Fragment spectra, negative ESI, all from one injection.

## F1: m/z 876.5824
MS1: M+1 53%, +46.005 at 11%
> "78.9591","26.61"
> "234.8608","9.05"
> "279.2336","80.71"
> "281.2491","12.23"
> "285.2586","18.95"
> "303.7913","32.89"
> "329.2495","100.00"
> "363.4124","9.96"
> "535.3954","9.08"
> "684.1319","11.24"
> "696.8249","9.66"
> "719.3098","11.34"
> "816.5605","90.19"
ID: Fragment formulas: 329.2495 C22H33O2-, 279.2336 C18H31O2-. Level 3: PC 18:2_22:5 | C48H82NO8P | [M+HCOO]-. RT = 647 s CE 40.

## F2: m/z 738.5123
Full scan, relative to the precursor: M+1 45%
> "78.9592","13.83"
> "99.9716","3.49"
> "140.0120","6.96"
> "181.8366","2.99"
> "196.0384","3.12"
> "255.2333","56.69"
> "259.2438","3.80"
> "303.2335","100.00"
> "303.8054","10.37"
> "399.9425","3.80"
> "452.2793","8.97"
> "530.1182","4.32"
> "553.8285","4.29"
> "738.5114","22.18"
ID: Peaks explained: 303.2335 C20H31O2-, 255.2333 C16H31O2-, 78.9592 O3P-. Level 3: PE 16:0_20:4 | C41H74NO8P | [M-H]-. Chain lengths come from the fragments; sn-positions and double-bond positions are open. RT = 649 s CE 40.

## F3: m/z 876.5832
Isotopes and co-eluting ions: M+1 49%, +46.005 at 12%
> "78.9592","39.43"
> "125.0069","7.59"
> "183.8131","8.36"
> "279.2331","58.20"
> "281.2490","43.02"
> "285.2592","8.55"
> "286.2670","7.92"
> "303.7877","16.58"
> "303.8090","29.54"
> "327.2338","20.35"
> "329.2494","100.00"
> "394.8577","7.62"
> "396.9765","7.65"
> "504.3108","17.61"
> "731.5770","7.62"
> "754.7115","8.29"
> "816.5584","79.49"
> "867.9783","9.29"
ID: Fragments: 816.5584 C47H79NO8P-, 329.2494 C22H33O2-. Fragments are those of a phosphatidylcholine. Mass fits PC 40:7, C48H82NO8P, as [M+HCOO]-. RT = 651 s CE 40.

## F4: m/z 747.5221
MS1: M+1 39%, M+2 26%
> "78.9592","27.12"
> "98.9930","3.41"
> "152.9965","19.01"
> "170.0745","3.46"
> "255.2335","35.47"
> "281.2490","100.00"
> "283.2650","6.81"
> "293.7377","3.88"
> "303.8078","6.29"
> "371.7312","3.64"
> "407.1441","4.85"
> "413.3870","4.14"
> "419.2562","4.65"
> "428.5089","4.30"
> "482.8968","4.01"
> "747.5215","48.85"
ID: Fragments: 419.2562 C21H40O6P-, 283.2650 C18H35O2-, 281.2490 C18H33O2-, 255.2335 C16H31O2-, 152.9965 C3H6O5P-, 78.9592 O3P-. [M-H]- of PG 16:0_18:1, C40H77O10P (rule-based lipid annotation). RT = 652 s CE 40.

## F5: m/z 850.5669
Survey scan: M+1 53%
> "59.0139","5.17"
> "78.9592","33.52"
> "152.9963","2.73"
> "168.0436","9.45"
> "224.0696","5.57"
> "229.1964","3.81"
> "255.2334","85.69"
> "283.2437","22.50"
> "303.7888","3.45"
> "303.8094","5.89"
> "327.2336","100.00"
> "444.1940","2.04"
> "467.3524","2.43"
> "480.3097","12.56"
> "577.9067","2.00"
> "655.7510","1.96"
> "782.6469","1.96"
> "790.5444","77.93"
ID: Fragment formulas: 790.5444 C45H77NO8P-, 327.2336 C22H31O2-, 255.2334 C16H31O2-. Lipid: PC 16:0_22:6 (C46H80NO8P, [M+HCOO]-). RT = 648 s CE 40.

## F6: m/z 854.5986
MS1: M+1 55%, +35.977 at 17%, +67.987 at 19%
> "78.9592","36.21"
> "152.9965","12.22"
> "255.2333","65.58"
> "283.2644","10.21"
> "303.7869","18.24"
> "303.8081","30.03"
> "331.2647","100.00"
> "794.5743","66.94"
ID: Peaks explained: 794.5743 C45H81NO8P-, 331.2647 C22H35O2-. Level 3: PC 16:0_22:4 | C46H84NO8P | [M+HCOO]-. Chain lengths come from the fragments; sn-positions and double-bond positions are open. RT = 650 s CE 40.

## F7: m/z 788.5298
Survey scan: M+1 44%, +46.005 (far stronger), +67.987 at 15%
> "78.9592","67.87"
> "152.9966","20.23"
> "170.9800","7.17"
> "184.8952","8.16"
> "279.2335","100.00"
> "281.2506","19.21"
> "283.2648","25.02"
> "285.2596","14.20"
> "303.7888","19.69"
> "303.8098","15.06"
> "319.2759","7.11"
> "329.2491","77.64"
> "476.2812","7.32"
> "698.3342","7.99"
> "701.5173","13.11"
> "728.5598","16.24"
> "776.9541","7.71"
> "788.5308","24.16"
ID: Assigned ions: 329.2491 C22H33O2-, 283.2648 C18H35O2-, 279.2335 C18H31O2-, 78.9592 O3P-. C45H75NO8P-; most likely C45H76NO8P as [M-H]-. No structure assigned. Class: Glycerophospholipids. RT = 642 s CE 40.

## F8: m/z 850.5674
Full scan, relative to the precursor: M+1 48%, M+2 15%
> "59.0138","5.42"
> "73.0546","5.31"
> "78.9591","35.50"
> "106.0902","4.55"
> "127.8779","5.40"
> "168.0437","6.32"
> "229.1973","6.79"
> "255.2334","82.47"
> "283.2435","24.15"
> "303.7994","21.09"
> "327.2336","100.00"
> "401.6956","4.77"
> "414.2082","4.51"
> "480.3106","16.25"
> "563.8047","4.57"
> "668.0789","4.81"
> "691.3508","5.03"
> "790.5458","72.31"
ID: Fragment formulas: 327.2336 C22H31O2-, 255.2334 C16H31O2-, 78.9591 O3P-. [M+HCOO]- of PC 16:0_22:6, C46H80NO8P (rule-based lipid annotation). RT = 652 s CE 40.

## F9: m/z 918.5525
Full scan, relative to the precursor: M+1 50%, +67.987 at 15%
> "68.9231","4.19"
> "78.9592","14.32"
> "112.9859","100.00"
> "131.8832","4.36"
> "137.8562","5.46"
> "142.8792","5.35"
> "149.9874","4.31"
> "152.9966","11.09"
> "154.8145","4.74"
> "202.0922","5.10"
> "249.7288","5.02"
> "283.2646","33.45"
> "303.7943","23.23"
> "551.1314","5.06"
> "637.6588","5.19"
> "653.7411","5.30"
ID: Ion formula C48H82NNaO12P-; adduct and structure open. Another ion of the same compound would help confirm this. RT = 648 s CE 40.

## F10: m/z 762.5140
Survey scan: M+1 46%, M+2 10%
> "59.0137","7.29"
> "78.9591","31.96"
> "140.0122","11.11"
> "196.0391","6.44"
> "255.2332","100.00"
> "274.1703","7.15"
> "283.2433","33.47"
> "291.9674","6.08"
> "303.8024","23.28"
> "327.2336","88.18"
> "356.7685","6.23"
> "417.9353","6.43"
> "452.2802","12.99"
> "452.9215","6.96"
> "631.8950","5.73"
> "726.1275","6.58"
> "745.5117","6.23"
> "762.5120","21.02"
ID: Assigned ions: 327.2336 C22H31O2-, 255.2332 C16H31O2-. PE 16:0_22:6, C43H74NO8P, [M-H]-; phosphatidylethanolamine by its class-specific fragments. RT = 646 s CE 40.

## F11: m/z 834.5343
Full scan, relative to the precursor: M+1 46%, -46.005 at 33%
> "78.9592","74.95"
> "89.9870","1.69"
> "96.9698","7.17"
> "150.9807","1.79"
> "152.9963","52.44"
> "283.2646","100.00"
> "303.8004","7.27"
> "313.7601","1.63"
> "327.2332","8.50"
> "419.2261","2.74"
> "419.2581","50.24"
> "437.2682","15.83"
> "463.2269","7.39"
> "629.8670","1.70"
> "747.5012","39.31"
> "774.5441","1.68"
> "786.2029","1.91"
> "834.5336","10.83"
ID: Peaks explained: 283.2646 C18H35O2-, 78.9592 O3P-. Head-group and chain ions give phosphatidylserine: PS 18:0_22:6, C46H78NO10P, [M-H]-. RT = 649 s CE 40.

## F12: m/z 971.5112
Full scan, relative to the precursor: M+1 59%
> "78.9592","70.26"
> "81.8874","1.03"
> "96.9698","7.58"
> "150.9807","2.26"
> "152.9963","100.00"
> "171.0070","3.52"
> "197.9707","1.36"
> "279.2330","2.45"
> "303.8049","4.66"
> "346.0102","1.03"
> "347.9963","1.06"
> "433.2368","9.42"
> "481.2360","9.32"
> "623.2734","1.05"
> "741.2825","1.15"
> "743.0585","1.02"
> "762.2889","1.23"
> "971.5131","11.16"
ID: Unassigned. RT = 651 s CE 40.

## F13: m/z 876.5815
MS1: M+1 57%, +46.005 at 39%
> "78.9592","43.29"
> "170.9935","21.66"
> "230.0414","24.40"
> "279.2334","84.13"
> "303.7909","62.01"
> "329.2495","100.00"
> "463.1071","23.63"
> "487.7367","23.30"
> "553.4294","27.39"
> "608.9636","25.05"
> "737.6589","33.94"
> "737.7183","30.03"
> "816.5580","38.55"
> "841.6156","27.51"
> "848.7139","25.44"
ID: Fragment formulas: 329.2495 C22H33O2-, 279.2334 C18H31O2-. Lipid: PC 18:2_22:5 (C48H82NO8P, [M+HCOO]-). RT = 643 s CE 40.

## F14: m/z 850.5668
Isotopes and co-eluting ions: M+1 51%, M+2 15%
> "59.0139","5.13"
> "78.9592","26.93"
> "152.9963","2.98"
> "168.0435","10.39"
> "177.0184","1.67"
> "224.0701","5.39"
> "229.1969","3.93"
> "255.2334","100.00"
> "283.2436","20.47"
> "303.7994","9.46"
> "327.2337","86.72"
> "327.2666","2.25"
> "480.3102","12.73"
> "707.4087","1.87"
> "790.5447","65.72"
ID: Peaks explained: 327.2337 C22H31O2-, 255.2334 C16H31O2-, 78.9592 O3P-. Lipid: PC 16:0_22:6 (C46H80NO8P, [M+HCOO]-). Double-bond positions are not determined. RT = 644 s CE 40.

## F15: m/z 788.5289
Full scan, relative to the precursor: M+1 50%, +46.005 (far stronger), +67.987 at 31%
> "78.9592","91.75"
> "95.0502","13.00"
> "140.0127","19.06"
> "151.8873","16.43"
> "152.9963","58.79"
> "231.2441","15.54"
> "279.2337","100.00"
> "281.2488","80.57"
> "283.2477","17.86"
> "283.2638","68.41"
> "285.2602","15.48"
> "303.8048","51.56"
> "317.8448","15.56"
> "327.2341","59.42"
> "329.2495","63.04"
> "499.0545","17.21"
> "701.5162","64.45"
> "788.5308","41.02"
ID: Peaks explained: 279.2337 C18H31O2-, 78.9592 O3P-. Fragments are those of a phosphatidylethanolamine. Mass fits PE 40:7, C45H76NO8P, as [M-H]-. RT = 647 s CE 40.

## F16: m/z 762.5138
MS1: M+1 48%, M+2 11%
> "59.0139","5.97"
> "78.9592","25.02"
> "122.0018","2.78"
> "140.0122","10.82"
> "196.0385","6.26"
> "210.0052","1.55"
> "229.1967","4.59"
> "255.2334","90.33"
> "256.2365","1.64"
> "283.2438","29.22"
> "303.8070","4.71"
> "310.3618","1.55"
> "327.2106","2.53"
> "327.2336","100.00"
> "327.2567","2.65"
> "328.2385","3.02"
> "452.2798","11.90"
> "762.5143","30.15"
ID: Main product ions: 327.2336 C22H31O2-, 255.2334 C16H31O2-. PE 16:0_22:6, C43H74NO8P, [M-H]-; phosphatidylethanolamine by its class-specific fragments. RT = 642 s CE 40.

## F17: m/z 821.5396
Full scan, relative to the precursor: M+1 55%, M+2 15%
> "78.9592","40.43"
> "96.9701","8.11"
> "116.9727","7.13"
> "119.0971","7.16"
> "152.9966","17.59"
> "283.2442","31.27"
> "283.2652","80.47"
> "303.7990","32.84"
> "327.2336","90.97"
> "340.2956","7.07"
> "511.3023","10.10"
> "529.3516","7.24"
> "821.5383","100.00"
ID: Lipid: PG 18:0_22:6 (C46H79O10P, [M-H]-). RT = 644 s CE 40.

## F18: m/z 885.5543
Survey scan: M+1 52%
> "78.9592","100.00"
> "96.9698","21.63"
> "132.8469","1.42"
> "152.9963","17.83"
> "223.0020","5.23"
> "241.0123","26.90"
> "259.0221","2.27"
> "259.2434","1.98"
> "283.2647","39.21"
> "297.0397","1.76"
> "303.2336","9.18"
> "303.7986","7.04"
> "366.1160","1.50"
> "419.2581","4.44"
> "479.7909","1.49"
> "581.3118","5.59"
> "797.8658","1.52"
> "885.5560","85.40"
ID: Main product ions: 283.2647 C18H35O2-, 241.0123 C6H10O8P-, 96.9698 H2O4P-, 78.9592 O3P-. PI 18:0_20:4, C47H83O13P, [M-H]-; phosphatidylinositol by its class-specific fragments. RT = 646 s CE 40.

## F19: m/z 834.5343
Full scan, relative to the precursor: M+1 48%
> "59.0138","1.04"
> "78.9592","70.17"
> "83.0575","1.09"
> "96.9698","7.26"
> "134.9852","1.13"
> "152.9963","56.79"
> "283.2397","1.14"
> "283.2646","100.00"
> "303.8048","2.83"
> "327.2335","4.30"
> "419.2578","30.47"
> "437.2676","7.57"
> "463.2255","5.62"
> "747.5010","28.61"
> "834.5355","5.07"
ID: Fragment formulas: 283.2646 C18H35O2-, 152.9963 C3H6O5P-, 78.9592 O3P-. Head-group and chain ions give phosphatidylserine: PS 18:0_22:6, C46H78NO10P, [M-H]-. RT = 645 s CE 40.

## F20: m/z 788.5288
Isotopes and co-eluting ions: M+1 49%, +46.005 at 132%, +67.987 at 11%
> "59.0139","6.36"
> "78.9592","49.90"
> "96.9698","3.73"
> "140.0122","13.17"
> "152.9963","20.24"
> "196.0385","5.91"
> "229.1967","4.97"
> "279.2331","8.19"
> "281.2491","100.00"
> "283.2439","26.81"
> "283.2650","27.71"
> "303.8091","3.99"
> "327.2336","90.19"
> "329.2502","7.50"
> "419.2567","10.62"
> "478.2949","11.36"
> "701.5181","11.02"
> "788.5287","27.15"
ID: Peaks explained: 327.2336 C22H31O2-, 283.2650 C18H35O2-, 283.2439 C21H31-, 281.2491 C18H33O2-, 152.9963 C3H6O5P-, 78.9592 O3P-. PE 18:1_22:6, C45H76NO8P, [M-H]-; phosphatidylethanolamine by its class-specific fragments. RT = 651 s CE 40.

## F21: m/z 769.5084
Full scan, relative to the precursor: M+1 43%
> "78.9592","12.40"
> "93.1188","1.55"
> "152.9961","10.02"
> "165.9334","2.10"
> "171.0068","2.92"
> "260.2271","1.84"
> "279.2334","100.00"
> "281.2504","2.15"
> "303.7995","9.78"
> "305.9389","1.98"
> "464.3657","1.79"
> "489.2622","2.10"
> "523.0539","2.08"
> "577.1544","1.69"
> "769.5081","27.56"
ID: Assigned ions: 279.2334 C18H31O2-, 152.9961 C3H6O5P-, 78.9592 O3P-. Head-group and chain ions give phosphatidylglycerol (or its isomer BMP): PG 18:2_18:2, C42H75O10P, [M-H]-. RT = 654 s CE 40.

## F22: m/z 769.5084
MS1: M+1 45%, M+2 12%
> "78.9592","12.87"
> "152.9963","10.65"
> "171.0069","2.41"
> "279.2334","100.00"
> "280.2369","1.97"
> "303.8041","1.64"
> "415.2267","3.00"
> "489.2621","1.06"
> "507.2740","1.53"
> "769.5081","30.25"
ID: Fragments: 279.2334 C18H31O2-, 78.9592 O3P-. Head-group and chain ions give phosphatidylglycerol (or its isomer BMP): PG 18:2_18:2, C42H75O10P, [M-H]-. RT = 645 s CE 40.

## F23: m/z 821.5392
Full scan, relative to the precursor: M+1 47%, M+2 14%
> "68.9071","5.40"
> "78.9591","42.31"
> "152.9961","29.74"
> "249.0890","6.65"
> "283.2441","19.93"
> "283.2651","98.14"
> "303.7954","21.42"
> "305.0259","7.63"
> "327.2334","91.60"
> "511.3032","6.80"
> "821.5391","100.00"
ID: Fragments: 511.3032 C24H48O9P-, 327.2334 C22H31O2-, 283.2651 C18H35O2-, 283.2441 C21H31-, 152.9961 C3H6O5P-, 78.9591 O3P-. Fragments are those of a phosphatidylglycerol (or its isomer BMP). Mass fits PG 18:0_22:6, C46H79O10P, as [M-H]-. RT = 647 s CE 40.

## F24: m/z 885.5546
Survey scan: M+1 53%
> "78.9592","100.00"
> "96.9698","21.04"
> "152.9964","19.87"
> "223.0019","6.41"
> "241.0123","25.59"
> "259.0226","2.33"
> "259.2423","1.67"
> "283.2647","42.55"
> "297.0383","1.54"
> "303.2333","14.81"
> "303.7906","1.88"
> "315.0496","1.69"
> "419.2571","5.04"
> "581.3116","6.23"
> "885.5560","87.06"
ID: Assigned ions: 303.2333 C20H31O2-, 283.2647 C18H35O2-, 241.0123 C6H10O8P-, 152.9964 C3H6O5P-, 96.9698 H2O4P-, 78.9592 O3P-. PI 18:0_20:4, C47H83O13P, [M-H]-; phosphatidylinositol by its class-specific fragments. RT = 643 s CE 40.

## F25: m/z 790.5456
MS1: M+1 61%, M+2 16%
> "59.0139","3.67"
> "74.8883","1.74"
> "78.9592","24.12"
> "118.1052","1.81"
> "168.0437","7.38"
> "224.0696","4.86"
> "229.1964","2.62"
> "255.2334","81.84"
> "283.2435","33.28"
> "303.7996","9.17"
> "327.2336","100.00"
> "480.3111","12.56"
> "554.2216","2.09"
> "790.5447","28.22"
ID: Assigned ions: 327.2336 C22H31O2-, 255.2334 C16H31O2-. Ion formula C45H77NO8P-; adduct and structure open. Class: Glycerophospholipids. RT = 642 s CE 40.

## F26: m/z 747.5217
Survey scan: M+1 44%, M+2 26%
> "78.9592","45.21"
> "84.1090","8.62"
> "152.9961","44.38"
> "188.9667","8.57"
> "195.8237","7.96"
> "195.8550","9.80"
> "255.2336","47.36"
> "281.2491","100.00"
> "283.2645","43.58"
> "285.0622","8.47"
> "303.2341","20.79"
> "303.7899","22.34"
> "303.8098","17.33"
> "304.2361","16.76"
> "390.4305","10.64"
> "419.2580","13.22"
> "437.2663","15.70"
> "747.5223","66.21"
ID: Assigned ions: 303.2341 C20H31O2-, 283.2645 C18H35O2-, 281.2491 C18H33O2-, 255.2336 C16H31O2-, 152.9961 C3H6O5P-, 78.9592 O3P-. Lipid: PG 16:0_18:1 (C40H77O10P, [M-H]-). RT = 644 s CE 40.

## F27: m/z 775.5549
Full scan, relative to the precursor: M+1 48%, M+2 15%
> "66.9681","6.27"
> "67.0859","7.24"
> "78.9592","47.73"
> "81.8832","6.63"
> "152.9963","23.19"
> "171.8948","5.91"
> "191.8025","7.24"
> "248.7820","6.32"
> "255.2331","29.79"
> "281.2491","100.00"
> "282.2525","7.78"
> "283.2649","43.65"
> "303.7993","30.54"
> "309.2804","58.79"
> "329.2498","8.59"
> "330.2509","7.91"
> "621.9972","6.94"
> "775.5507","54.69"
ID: Fragment formulas: 309.2804 C20H37O2-, 283.2649 C18H35O2-, 281.2491 C18H33O2-, 255.2331 C16H31O2-, 152.9963 C3H6O5P-, 78.9592 O3P-. Fragments are those of a phosphatidylglycerol (or its isomer BMP). Mass fits PG 36:1, C42H81O10P, as [M-H]-. RT = 649 s CE 40.

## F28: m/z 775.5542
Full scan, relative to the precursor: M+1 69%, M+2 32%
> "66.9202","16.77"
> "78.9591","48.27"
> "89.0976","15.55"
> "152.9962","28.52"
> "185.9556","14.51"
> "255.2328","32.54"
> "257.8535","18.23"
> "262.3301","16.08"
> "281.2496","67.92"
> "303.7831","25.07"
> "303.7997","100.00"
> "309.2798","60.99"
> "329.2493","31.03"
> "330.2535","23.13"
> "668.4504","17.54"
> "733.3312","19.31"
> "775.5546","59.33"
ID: Peaks explained: 309.2798 C20H37O2-, 281.2496 C18H33O2-, 255.2328 C16H31O2-, 78.9591 O3P-. Fragments are those of a phosphatidylglycerol (or its isomer BMP). Mass fits PG 16:0_20:1, C42H81O10P, as [M-H]-. RT = 645 s CE 40.

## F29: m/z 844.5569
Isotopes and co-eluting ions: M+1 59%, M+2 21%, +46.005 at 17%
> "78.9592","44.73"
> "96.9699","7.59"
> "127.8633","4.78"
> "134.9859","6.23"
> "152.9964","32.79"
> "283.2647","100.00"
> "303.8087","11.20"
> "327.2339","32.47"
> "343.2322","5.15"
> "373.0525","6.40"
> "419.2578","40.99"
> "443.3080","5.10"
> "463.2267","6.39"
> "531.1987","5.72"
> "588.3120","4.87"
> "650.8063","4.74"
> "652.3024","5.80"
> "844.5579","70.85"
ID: No confident match or formula. RT = 650 s CE 40.

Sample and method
Organism: Homo sapiens
MS platform: Thermo Q Exactive HF-X Orbitrap
Sample: material: monocytes (cultured cells); treatment: untreated control; method: reversed phase C18, negative mode; chromatography: Reversed phase; ACQUITY UPLC BEH C18 (100 x 2.1mm,1.7um); sample source: Cultured cells
Project: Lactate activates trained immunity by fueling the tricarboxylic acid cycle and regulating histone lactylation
